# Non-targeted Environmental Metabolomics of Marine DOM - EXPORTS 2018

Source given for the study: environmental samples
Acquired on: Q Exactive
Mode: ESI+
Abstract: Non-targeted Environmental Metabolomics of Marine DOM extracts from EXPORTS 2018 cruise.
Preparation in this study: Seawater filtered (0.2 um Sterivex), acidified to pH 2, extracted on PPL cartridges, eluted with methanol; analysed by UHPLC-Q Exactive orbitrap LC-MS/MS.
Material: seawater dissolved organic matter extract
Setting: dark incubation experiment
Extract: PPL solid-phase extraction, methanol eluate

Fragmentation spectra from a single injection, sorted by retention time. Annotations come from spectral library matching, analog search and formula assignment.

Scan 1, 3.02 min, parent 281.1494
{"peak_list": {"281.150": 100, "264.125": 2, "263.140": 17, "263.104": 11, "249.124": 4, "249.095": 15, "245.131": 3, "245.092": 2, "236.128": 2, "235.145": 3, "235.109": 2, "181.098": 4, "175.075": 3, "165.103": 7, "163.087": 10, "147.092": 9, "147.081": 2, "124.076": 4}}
The ion is C14H21N2O4+.
Fragment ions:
124.076 C7H10NO+
147.081 C10H11O+
147.092 C9H11N2+
163.087 C9H11N2O+
165.103 C9H13N2O+
175.075 C11H11O2+
181.098 C9H13N2O2+
235.145 C13H19N2O2+
236.128 C13H18NO3+
249.124 C13H17N2O3+
263.140 C14H19N2O3+
281.150 C14H21N2O4+ precursor

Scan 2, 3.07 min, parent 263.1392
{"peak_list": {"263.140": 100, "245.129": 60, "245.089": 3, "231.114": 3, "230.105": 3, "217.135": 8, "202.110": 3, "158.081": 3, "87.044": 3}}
The ion is C14H19N2O3+.
Fragment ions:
87.044 C4H7O2+
158.081 C7H12NO3+
231.114 C13H15N2O2+
245.129 C14H17N2O2+
263.140 C14H19N2O3+ precursor

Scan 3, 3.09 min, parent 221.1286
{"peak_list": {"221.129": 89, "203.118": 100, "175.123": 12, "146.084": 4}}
C12H17N2O2+; most likely C12H16N2O2 as [M+H]+. No structure assigned.
Fragment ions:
175.123 C11H15N2+
203.118 C12H15N2O+
221.129 C12H17N2O2+ precursor

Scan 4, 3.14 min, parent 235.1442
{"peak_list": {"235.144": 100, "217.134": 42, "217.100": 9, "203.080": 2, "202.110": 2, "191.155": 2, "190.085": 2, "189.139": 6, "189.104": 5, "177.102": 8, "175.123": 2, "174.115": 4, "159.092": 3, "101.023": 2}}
The ion is C13H19N2O2+.
Fragment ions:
159.092 C10H11N2+
175.123 C11H15N2+
177.102 C10H13N2O+
189.139 C12H17N2+
190.085 C11H12NO2+
191.155 C12H19N2+
217.134 C13H17N2O+
235.144 C13H19N2O2+ precursor

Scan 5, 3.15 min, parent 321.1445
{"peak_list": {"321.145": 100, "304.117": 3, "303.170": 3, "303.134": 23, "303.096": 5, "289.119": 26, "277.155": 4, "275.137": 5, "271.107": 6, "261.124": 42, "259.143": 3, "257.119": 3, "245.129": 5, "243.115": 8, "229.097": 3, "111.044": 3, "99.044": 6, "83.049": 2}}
The ion is C16H21N2O5+.
Fragment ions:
83.049 C5H7O+
99.044 C5H7O2+
111.044 C6H7O2+
229.097 C13H13N2O2+
245.129 C14H17N2O2+
259.143 C15H19N2O2+
261.124 C14H17N2O3+
271.107 C15H15N2O3+
277.155 C15H21N2O3+
289.119 C15H17N2O4+
303.134 C16H19N2O4+
304.117 C16H18NO5+
321.145 C16H21N2O5+ precursor

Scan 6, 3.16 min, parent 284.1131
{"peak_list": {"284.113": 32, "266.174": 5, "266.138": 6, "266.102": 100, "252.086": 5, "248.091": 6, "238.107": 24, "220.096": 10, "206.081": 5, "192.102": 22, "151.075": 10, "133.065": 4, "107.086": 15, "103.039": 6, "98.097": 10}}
C13H18NO6+; most likely C13H17NO6 as [M+H]+. No structure assigned.
Fragment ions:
98.097 C6H12N+
103.039 C4H7O3+
107.086 C8H11+
133.065 C9H9O+
151.075 C9H11O2+
192.102 C11H14NO2+
206.081 C11H12NO3+
220.096 C12H14NO3+
238.107 C12H16NO4+
248.091 C13H14NO4+
252.086 C12H14NO5+
266.102 C13H16NO5+
284.113 C13H18NO6+ precursor

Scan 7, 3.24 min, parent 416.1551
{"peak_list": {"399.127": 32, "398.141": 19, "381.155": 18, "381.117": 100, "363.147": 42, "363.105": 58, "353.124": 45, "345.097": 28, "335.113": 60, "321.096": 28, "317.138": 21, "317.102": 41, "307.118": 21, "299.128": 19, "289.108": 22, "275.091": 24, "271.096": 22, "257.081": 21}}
C18H26NO10+; most likely C18H22O10 as [M+NH4]+. No structure assigned.
Fragment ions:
257.081 C15H13O4+
271.096 C16H15O4+
275.091 C15H15O5+
289.108 C16H17O5+
307.118 C16H19O6+
317.102 C17H17O6+
335.113 C17H19O7+
345.097 C18H17O7+
353.124 C17H21O8+
381.117 C18H21O9+

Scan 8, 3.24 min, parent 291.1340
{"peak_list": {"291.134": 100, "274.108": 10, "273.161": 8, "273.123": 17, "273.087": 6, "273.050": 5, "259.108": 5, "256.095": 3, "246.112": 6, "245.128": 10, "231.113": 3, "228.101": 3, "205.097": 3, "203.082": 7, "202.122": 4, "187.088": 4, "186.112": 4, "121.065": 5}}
The ion is C15H19N2O4+.
Fragment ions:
121.065 C8H9O+
186.112 C9H16NO3+
202.122 C13H16NO+
203.082 C11H11N2O2+
205.097 C11H13N2O2+
228.101 C14H14NO2+
231.113 C13H15N2O2+
245.128 C14H17N2O2+
246.112 C14H16NO3+
259.108 C14H15N2O3+
273.123 C15H17N2O3+
274.108 C15H16NO4+
291.134 C15H19N2O4+ precursor

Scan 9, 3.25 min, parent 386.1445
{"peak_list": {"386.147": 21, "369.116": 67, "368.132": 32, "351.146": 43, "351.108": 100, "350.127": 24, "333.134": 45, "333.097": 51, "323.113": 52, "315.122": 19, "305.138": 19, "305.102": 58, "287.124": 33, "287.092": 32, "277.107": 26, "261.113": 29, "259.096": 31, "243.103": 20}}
C17H24NO9+; most likely C17H20O9 as [M+NH4]+. No structure assigned.
Fragment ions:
243.103 C15H15O3+
259.096 C15H15O4+
261.113 C15H17O4+
277.107 C15H17O5+
287.092 C16H15O5+
305.102 C16H17O6+
323.113 C16H19O7+
333.097 C17H17O7+
351.108 C17H19O8+
386.147 C17H24NO9+ precursor

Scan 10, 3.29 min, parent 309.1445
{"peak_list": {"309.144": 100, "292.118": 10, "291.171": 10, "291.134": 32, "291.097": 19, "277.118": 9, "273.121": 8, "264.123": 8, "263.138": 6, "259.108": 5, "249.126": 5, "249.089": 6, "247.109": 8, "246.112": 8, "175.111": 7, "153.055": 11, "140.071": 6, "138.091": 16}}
The ion is C15H21N2O5+.
Fragment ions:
138.091 C8H12NO+
140.071 C7H10NO2+
153.055 C8H9O3+
175.111 C12H15O+
246.112 C14H16NO3+
259.108 C14H15N2O3+
263.138 C14H19N2O3+
264.123 C14H18NO4+
277.118 C14H17N2O4+
291.134 C15H19N2O4+
292.118 C15H18NO5+
309.144 C15H21N2O5+ precursor

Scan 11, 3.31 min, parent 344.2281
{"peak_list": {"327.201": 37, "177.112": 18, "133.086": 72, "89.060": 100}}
heptaethylene glycol, OCCOCCOCCOCCOCCOCCOCCO; C14H30O8, [M+NH4]+. No standard was run. Likely class: Organooxygen compounds.
Possible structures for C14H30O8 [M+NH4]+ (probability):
0.96 heptaethylene glycol, OCCOCCOCCOCCOCCOCCOCCO
0.04 other
Fragment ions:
89.060 C4H9O2+ (piece *CCOCCO)
133.086 C6H13O3+ (piece *CCOCCOCCO)
177.112 C8H17O4+ (piece *CCOCCOCCOCCO)
327.201 C14H31O8+

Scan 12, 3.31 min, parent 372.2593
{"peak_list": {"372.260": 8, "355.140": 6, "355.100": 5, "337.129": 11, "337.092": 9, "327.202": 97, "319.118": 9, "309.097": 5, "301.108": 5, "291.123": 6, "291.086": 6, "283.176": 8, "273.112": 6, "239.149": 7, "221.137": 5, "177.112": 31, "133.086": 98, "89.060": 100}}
C16H38NO8+; most likely C16H34O8 as [M+NH4]+. No structure assigned.
Possible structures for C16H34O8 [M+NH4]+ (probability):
0.20 CCOCCOCCOCCOCCOCCOCCOCCO
0.80 other
Fragment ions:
89.060 C4H9O2+
133.086 C6H13O3+
177.112 C8H17O4+
239.149 C10H23O6+
283.176 C12H27O7+
327.202 C14H31O8+
372.260 C16H38NO8+ precursor

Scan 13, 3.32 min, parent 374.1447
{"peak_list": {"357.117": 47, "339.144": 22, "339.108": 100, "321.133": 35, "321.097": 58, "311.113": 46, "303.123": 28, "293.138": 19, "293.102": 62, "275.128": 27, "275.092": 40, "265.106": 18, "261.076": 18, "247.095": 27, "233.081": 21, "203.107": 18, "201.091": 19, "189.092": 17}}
C16H24NO9+; most likely C16H20O9 as [M+NH4]+. No structure assigned.
Fragment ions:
189.092 C12H13O2+
201.091 C13H13O2+
203.107 C13H15O2+
233.081 C13H13O4+
261.076 C14H13O5+
265.106 C14H17O5+
275.092 C15H15O5+
293.102 C15H17O6+
311.113 C15H19O7+
321.097 C16H17O7+
339.108 C16H19O8+

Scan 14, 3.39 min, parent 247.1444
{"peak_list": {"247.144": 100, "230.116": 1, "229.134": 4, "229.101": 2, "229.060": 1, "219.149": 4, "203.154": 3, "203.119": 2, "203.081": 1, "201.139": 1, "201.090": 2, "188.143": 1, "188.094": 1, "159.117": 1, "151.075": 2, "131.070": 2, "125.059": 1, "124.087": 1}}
Ion formula probably C14H19N2O2+.
Fragment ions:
125.059 C7H9O2+
151.075 C9H11O2+
159.117 C12H15+
188.094 C11H12N2O+•
188.143 C13H18N+
201.090 C13H13O2+
201.139 C13H17N2+
203.081 C11H11N2O2+
203.119 C12H15N2O+
203.154 C13H19N2+
219.149 C13H19N2O+
229.134 C14H17N2O+
247.144 C14H19N2O2+ precursor

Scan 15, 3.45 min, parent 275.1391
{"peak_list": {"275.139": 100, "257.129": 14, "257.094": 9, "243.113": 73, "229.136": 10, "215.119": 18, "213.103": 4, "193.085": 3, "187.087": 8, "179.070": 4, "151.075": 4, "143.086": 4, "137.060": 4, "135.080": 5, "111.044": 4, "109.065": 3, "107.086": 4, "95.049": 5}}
The ion is C15H19N2O3+.
Fragment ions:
95.049 C6H7O+
107.086 C8H11+
109.065 C7H9O+
111.044 C6H7O2+
135.080 C9H11O+
137.060 C8H9O2+
143.086 C11H11+
151.075 C9H11O2+
179.070 C10H11O3+
187.087 C11H11N2O+
193.085 C11H13O3+
213.103 C13H13N2O+
243.113 C14H15N2O2+
257.129 C15H17N2O2+
275.139 C15H19N2O3+ precursor

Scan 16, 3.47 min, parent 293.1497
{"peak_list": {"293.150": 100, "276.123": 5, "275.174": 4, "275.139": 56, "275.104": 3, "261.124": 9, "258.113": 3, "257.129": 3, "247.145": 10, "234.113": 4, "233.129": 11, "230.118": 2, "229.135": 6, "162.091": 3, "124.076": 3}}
The ion is C15H21N2O4+.
Fragment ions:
124.076 C7H10NO+
162.091 C10H12NO+
230.118 C14H16NO2+
233.129 C13H17N2O2+
234.113 C13H16NO3+
247.145 C14H19N2O2+
257.129 C15H17N2O2+
258.113 C15H16NO3+
261.124 C14H17N2O3+
275.139 C15H19N2O3+
276.123 C15H18NO4+
293.150 C15H21N2O4+ precursor

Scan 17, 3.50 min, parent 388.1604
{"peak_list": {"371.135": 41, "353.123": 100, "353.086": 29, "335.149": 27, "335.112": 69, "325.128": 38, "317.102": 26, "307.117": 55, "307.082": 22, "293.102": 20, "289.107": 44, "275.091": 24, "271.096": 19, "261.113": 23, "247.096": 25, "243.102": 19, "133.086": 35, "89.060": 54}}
C17H26NO9+; most likely C17H22O9 as [M+NH4]+. No structure assigned.
Fragment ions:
89.060 C4H9O2+
133.086 C6H13O3+
243.102 C15H15O3+
247.096 C14H15O4+
261.113 C15H17O4+
271.096 C16H15O4+
275.091 C15H15O5+
289.107 C16H17O5+
293.102 C15H17O6+
307.082 C15H15O7+
307.117 C16H19O6+
317.102 C17H17O6+
325.128 C16H21O7+
335.112 C17H19O7+
353.123 C17H21O8+
371.135 C17H23O9+

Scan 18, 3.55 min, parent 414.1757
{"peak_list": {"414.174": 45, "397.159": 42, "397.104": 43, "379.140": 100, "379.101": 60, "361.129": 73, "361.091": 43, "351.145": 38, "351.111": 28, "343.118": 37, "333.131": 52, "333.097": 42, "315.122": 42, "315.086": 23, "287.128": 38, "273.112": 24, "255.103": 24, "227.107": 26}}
C19H28NO9+; most likely C19H24O9 as [M+NH4]+. No structure assigned.
Fragment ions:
227.107 C15H15O2+
255.103 C16H15O3+
273.112 C16H17O4+
287.128 C17H19O4+
315.086 C17H15O6+
315.122 C18H19O5+
333.097 C17H17O7+
343.118 C19H19O6+
351.145 C18H23O7+
361.129 C19H21O7+
379.140 C19H23O8+
414.174 C19H28NO9+ precursor

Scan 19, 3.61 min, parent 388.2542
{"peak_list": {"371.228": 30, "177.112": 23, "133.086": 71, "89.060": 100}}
Octaethylene glycol, OCCOCCOCCOCCOCCOCCOCCOCCO; C16H34O9, [M+NH4]+. No standard was run. Likely class: Organooxygen compounds.
Possible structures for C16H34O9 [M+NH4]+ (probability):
0.92 Octaethylene glycol, OCCOCCOCCOCCOCCOCCOCCOCCO
0.08 other
Fragment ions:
89.060 C4H9O2+ (piece *CCOCCO)
133.086 C6H13O3+ (piece *CCOCCOCCO)
177.112 C8H17O4+ (piece *CCOCCOCCOCCO)
371.228 C16H35O9+

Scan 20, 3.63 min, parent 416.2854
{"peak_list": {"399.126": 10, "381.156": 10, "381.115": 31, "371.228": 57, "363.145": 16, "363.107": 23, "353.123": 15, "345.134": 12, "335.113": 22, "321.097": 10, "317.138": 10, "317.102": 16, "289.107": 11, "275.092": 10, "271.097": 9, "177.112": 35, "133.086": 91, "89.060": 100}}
C18H42NO9+; most likely C18H38O9 as [M+NH4]+. No structure assigned. Likely class: Organooxygen compounds.
Fragment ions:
89.060 C4H9O2+
133.086 C6H13O3+
177.112 C8H17O4+
371.228 C16H35O9+

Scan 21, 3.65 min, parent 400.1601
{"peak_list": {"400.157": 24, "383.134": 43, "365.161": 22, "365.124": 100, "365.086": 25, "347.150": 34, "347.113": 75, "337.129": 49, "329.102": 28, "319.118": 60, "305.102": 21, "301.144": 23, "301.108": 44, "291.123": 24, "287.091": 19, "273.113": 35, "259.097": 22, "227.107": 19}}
C18H26NO9+; most likely C18H22O9 as [M+NH4]+. No structure assigned.
Fragment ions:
227.107 C15H15O2+
259.097 C15H15O4+
273.113 C16H17O4+
287.091 C16H15O5+
291.123 C16H19O5+
301.108 C17H17O5+
305.102 C16H17O6+
319.118 C17H19O6+
329.102 C18H17O6+
337.129 C17H21O7+
347.113 C18H19O7+
365.124 C18H21O8+
383.134 C18H23O9+
400.157 C18H26NO9+ precursor

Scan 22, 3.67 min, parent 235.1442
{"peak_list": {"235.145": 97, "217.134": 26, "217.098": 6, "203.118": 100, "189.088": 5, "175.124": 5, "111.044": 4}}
C13H19N2O2+; most likely C13H18N2O2 as [M+H]+. No structure assigned.
Fragment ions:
111.044 C6H7O2+
175.124 C11H15N2+
203.118 C12H15N2O+
217.134 C13H17N2O+
235.145 C13H19N2O2+ precursor

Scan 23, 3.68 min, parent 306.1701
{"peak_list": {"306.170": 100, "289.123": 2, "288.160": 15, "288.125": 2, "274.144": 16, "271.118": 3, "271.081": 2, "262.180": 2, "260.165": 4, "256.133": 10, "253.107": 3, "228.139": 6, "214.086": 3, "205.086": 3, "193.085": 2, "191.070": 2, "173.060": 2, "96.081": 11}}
C17H24NO4+; most likely C17H23NO4 as [M+H]+. No structure assigned.
Fragment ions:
96.081 C6H10N+
173.060 C11H9O2+
191.070 C11H11O3+
193.085 C11H13O3+
205.086 C12H13O3+
228.139 C15H18NO+
256.133 C16H18NO2+
260.165 C16H22NO2+
262.180 C16H24NO2+
274.144 C16H20NO3+
288.160 C17H22NO3+
306.170 C17H24NO4+ precursor

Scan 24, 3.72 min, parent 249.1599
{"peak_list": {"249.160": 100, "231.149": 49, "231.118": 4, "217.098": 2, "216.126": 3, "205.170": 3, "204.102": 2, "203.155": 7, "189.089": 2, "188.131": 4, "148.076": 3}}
The ion is C14H21N2O2+.
Fragment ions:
148.076 C9H10NO+
203.155 C13H19N2+
204.102 C12H14NO2+
205.170 C13H21N2+
231.149 C14H19N2O+
249.160 C14H21N2O2+ precursor

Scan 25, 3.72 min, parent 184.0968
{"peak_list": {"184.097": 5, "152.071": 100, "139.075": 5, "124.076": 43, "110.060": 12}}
C9H14NO3+; most likely C9H13NO3 as [M+H]+. No structure assigned.
Fragment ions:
110.060 C6H8NO+
124.076 C7H10NO+
139.075 C8H11O2+
152.071 C8H10NO2+
184.097 C9H14NO3+ precursor

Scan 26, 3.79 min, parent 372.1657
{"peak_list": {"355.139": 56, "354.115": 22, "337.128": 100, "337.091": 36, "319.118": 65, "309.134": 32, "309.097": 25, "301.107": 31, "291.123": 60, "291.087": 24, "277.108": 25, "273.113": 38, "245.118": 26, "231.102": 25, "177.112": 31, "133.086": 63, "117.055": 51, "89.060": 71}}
The ion is C17H26NO8+.
Fragment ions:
89.060 C4H9O2+
117.055 C5H9O3+
133.086 C6H13O3+
177.112 C8H17O4+
231.102 C14H15O3+
245.118 C15H17O3+
273.113 C16H17O4+
277.108 C15H17O5+
291.087 C15H15O6+
291.123 C16H19O5+
301.107 C17H17O5+
309.097 C15H17O7+
309.134 C16H21O6+
319.118 C17H19O6+
337.128 C17H21O7+
355.139 C17H23O8+

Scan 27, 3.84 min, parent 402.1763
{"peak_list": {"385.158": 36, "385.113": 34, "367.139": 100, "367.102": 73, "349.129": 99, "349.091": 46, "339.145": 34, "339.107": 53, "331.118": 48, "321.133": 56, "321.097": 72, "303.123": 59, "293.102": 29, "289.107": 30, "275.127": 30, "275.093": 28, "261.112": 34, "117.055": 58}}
C18H28NO9+; most likely C18H24O9 as [M+NH4]+. No structure assigned.
Fragment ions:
117.055 C5H9O3+
261.112 C15H17O4+
275.127 C16H19O4+
289.107 C16H17O5+
293.102 C15H17O6+
303.123 C17H19O5+
321.097 C16H17O7+
321.133 C17H21O6+
331.118 C18H19O6+
339.107 C16H19O8+
339.145 C17H23O7+
349.129 C18H21O7+
367.139 C18H23O8+

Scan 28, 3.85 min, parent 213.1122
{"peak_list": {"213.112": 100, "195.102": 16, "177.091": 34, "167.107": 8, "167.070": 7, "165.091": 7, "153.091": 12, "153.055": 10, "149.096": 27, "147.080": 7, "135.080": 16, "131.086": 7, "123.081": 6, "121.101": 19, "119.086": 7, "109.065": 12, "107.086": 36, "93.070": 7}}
C11H17O4+; most likely C11H16O4 as [M+H]+. No structure assigned.
Fragment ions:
93.070 C7H9+
107.086 C8H11+
109.065 C7H9O+
119.086 C9H11+
121.101 C9H13+
131.086 C10H11+
135.080 C9H11O+
147.080 C10H11O+
149.096 C10H13O+
153.055 C8H9O3+
153.091 C9H13O2+
165.091 C10H13O2+
167.070 C9H11O3+
167.107 C10H15O2+
177.091 C11H13O2+
195.102 C11H15O3+
213.112 C11H17O4+ precursor

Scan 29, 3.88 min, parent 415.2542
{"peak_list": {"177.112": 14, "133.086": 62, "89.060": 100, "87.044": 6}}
Tentative: Nonaethylene glycol (C18H38O10, [M+H]+), OCCOCCOCCOCCOCCOCCOCCOCCOCCO, or a close isomer. Class: Organic oxygen compounds / Organooxygen compounds.
Fragment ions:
87.044 C4H7O2+
89.060 C4H9O2+
133.086 C6H13O3+
177.112 C8H17O4+
